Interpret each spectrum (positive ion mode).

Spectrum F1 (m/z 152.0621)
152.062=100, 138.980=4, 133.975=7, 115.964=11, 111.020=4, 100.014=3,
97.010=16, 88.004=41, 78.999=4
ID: Unassigned. Elutes at 5.8 min.

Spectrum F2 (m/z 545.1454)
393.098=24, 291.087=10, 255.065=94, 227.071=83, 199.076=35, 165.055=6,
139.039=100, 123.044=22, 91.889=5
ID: The ion is C30H25O10+. Likely class: Flavonoids. Elutes at 6.1 min.

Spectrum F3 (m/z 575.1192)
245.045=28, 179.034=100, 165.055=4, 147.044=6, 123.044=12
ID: Likely formula C30H22O12 ([M+H]+, ion C30H23O12+). Elutes at 7.2 min.

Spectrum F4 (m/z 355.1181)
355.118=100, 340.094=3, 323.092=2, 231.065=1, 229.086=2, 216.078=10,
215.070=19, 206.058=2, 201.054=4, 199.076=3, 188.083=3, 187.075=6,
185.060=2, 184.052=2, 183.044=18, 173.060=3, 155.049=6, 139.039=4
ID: Likely formula C20H18O6 ([M+H]+, ion C20H19O6+). Elutes at 8.1 min.

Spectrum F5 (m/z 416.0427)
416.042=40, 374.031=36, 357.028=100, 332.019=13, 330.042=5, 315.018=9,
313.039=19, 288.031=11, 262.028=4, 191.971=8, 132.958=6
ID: No annotation. Elutes at 5.8 min.

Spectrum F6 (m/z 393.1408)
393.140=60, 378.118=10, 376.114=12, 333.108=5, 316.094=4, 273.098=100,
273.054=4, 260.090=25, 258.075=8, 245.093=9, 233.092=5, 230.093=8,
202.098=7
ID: Likely formula C17H20N4O7 ([M+H]+, ion C17H21N4O7+). Likely class: Pteridines and derivatives. Elutes at 5.4 min.
Structure candidates for C17H20N4O7 [M+H]+, most likely first: 18% Cc1cc2nc3c(=O)[nH]c(=O)nc-3n(CC(O)C(O)C(O)CO)c2cc1CO | 14% COc1cc2c(cc1C)nc1c(=O)[nH]c(=O)nc-1n2CC(O)C(O)C(O)CO | 8% Cc1cc2n(CC(O)C(O)C(O)CO)c3[nH]c(=O)[nH]c(=O)c3nc-2c(=O)c1C | 5% Cc1cc2c(cc1C)N(CC(O)C(O)C(O)CO)C1=NC(=O)[NH+]([O-])C(=O)C1=N2 | 55% something else

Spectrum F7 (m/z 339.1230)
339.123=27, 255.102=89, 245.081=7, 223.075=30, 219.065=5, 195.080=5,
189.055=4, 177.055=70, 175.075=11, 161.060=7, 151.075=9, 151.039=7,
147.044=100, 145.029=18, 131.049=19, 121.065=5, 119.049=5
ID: Marker ions: 177.055 feruloyl acylium, 147.044 coumaroyl acylium. [M+H]+, C20H18O5, COc1cc(C=CC(=O)CC(=O)C=Cc2ccc(O)cc2)ccc1O, Demethoxycurcumin [level 2]. Compound class: Phenylpropanoids and polyketides / Diarylheptanoids. Elutes at 8.1 min.

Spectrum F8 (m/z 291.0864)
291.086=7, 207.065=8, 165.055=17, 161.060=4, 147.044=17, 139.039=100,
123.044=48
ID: [M+H]+ of epicatechin (C15H14O6); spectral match. Oc1cc(O)c2c(c1)OC(c1ccc(O)c(O)c1)C(O)C2 The isomer 3`,4,4`,5,7-Pentahydroxyflavan (Oc1cc(O)c2c(c1)OC(c1ccc(O)c(O)c1)CC2O) fits about as well. Class: Phenylpropanoids and polyketides > Flavonoids. Elutes at 3.4 min.

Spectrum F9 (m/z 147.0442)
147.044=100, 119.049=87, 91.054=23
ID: The ion is C9H7O2+. Elutes at 4.9 min.

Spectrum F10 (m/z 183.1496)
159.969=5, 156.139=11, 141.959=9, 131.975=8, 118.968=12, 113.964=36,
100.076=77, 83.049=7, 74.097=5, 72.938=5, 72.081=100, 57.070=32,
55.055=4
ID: Fragment formulas: 100.076 C5H10NO+, 72.081 C4H10N+. The ion is C10H19N2O+. Elutes at 6.0 min.

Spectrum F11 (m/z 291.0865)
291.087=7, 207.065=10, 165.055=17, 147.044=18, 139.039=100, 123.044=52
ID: Level 2: epicatechin | C15H14O6 | [M+H]+ | Oc1cc(O)c2c(c1)OC(c1ccc(O)c(O)c1)C(O)C2 The isomer 3`,4,4`,5,7-Pentahydroxyflavan (Oc1cc(O)c2c(c1)OC(c1ccc(O)c(O)c1)CC2O) fits about as well. Class: Flavonoids. Elutes at 3.5 min.

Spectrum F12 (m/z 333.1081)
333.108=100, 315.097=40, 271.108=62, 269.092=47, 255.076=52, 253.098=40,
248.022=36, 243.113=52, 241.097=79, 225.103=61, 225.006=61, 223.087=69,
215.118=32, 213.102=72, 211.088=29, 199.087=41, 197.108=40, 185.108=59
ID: Fragments: 241.097 C14H13N2O2+, 213.102 C13H13N2O+. Likely formula C16H16N2O6 ([M+H]+, ion C16H17N2O6+). Elutes at 5.4 min.

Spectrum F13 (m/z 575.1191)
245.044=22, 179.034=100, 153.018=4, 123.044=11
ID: Fragment formulas: 245.044 C13H9O5+, 179.034 C9H7O4+, 123.044 C7H7O2+. The ion is C30H23O12+. Likely class: Flavonoids. Elutes at 7.3 min.

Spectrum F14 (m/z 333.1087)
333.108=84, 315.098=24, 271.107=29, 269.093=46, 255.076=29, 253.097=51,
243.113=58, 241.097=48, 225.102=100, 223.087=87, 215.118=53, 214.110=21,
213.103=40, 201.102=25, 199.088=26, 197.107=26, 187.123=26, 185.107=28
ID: Likely formula C16H16N2O6 ([M+H]+, ion C16H17N2O6+). Elutes at 5.6 min.

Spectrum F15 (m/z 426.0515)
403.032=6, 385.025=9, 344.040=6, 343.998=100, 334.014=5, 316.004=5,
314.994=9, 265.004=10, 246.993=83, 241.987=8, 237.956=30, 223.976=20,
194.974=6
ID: Not annotated. Elutes at 3.4 min.

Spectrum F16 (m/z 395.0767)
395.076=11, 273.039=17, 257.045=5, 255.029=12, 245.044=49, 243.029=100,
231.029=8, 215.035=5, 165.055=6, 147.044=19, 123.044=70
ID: The ion is C21H15O8+. Elutes at 6.2 min.

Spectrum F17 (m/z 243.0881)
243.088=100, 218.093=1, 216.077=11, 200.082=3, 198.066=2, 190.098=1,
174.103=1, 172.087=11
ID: Assigned ions: 216.077 C11H10N3O2+, 200.082 C11H10N3O+, 198.066 C11H8N3O+, 172.087 C10H10N3+. C12H10N4O2, seen as [M+H]+. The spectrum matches lumichrome, n1c2cc(C)c(C)cc2nc2[nH]c(=O)[nH]c(=O)c12 (MSI level 2). (Pteridines and derivatives). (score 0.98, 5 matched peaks). Elutes at 6.0 min.

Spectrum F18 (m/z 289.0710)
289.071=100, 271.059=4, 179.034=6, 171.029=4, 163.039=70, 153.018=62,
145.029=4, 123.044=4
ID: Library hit: Eriodictyol; C15H12O6; [M+H]+; O=C1CC(c2ccc(O)c(O)c2)Oc2cc(O)cc(O)c21. Alternative with the same formula: O=C1c2cc(O)cc(O)c2OCC1c1ccc(O)c(O)c1. Class: Phenylpropanoids and polyketides > Flavonoids. Elutes at 7.2 min.

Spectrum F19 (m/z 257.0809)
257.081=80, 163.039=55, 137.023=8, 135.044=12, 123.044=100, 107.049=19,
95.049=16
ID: Fragments: 163.039 C9H7O3+, 123.044 C7H7O2+, 107.049 C7H7O+. C15H12O4, seen as [M+H]+. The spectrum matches Dihydrodaidzein, O=C1c2ccc(O)cc2OCC1c1ccc(O)cc1 (MSI level 2). Class: Phenylpropanoids and polyketides / Isoflavonoids. Elutes at 6.9 min.

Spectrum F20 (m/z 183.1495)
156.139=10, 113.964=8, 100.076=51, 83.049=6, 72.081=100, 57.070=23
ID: The ion is C10H19N2O+. Elutes at 5.8 min.

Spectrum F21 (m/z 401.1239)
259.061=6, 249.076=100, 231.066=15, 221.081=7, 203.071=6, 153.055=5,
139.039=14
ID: The ion is C21H21O8+. Elutes at 6.4 min.

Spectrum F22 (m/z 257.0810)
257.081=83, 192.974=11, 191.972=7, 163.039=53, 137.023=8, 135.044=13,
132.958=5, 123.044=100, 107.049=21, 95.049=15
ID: Peaks explained: 163.039 C9H7O3+, 137.023 C7H5O3+, 135.044 C8H7O2+, 123.044 C7H7O2+, 107.049 C7H7O+, 95.049 C6H7O+. [M+H]+ of C15H12O4. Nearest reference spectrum Dihydrodaidzein, O=C1c2ccc(O)cc2OCC1c1ccc(O)cc1; the fit is partial, so an isomer is as likely. (Isoflavonoids). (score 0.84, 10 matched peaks). Elutes at 7.0 min.

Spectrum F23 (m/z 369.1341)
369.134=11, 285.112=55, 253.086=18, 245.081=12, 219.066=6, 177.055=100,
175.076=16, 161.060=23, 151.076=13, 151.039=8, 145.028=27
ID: Fragments: 285.112 C17H17O4+, 177.055 C10H9O3+. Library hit: curcumin; C21H20O6; [M+H]+; COc1cc(C=CC(=O)CC(=O)C=Cc2ccc(O)c(OC)c2)ccc1O. The isomer COc1ccc(C=CC(=O)CC(=O)C=Cc2cccc(O)c2OC)cc1O fits about as well. (Diarylheptanoids). Elutes at 8.3 min.

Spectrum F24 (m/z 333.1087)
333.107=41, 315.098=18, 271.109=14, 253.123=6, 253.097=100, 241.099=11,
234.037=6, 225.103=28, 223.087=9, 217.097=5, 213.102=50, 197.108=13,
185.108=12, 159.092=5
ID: Main product ions: 253.097 C15H13N2O2+, 213.102 C13H13N2O+. Tentative composition C16H17N2O6+. Elutes at 6.0 min.
Structure candidates for C16H16N2O6 [M+H]+, most likely first: 13% COC(=O)C1=C(C)NC(C)=C(C(=O)O)C1c1ccccc1[N+](=O)[O-] | 13% Nc1ccc(-c2ccc(N)c(C(O)C(=O)O)c2)cc1C(O)C(=O)O | 74% something else

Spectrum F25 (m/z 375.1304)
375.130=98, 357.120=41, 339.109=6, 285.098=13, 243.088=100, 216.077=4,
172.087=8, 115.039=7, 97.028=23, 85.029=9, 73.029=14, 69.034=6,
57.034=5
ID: Assigned ions: 357.120 C17H17N4O5+, 285.098 C14H13N4O3+, 243.088 C12H11N4O2+, 97.028 C5H5O2+, 85.029 C4H5O2+, 73.029 C3H5O2+. The ion is C17H19N4O6+. Likely class: Pteridines and derivatives. Elutes at 4.5 min.

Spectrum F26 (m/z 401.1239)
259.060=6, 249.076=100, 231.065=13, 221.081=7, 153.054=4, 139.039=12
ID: Fragments: 259.060 C14H11O5+, 249.076 C13H13O5+, 231.065 C13H11O4+, 221.081 C12H13O4+, 153.054 C8H9O3+, 139.039 C7H7O3+. The ion is C21H21O8+. Elutes at 5.6 min.

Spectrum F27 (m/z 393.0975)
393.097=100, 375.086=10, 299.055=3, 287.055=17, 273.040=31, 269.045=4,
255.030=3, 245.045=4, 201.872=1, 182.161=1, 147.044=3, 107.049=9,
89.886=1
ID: Peaks explained: 375.086 C22H15O6+, 287.055 C15H11O6+, 273.040 C14H9O6+, 107.049 C7H7O+. Tentative composition C22H17O7+. Elutes at 7.7 min.

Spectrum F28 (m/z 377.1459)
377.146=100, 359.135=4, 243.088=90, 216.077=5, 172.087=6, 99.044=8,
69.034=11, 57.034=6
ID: Fragment formulas: 243.088 C12H11N4O2+, 69.034 C4H5O+. Level 2: Riboflavin | C17H20N4O6 | [M+H]+ | Cc1cc2nc3c(=O)[nH]c(=O)nc-3n(CC(O)C(O)C(O)CO)c2cc1C Stereochemistry is not determined. Compound class: Organoheterocyclic compounds / Pteridines and derivatives. Elutes at 4.4 min.

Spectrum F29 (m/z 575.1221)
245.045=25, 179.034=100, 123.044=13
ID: The ion is C30H23O12+. Likely class: Flavonoids. Elutes at 7.3 min.

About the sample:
Species: Akkermansia muciniphila
Mass spectrometer: Q Exactive
Preparation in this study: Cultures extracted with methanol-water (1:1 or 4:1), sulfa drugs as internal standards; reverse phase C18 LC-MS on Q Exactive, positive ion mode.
Extract: methanol-water 1:1
Material: bacterial culture
Setting: anaerobic
Medium: PBS 1x enriched with chemical compounds
Method: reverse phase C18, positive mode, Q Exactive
Time: 120 h
Data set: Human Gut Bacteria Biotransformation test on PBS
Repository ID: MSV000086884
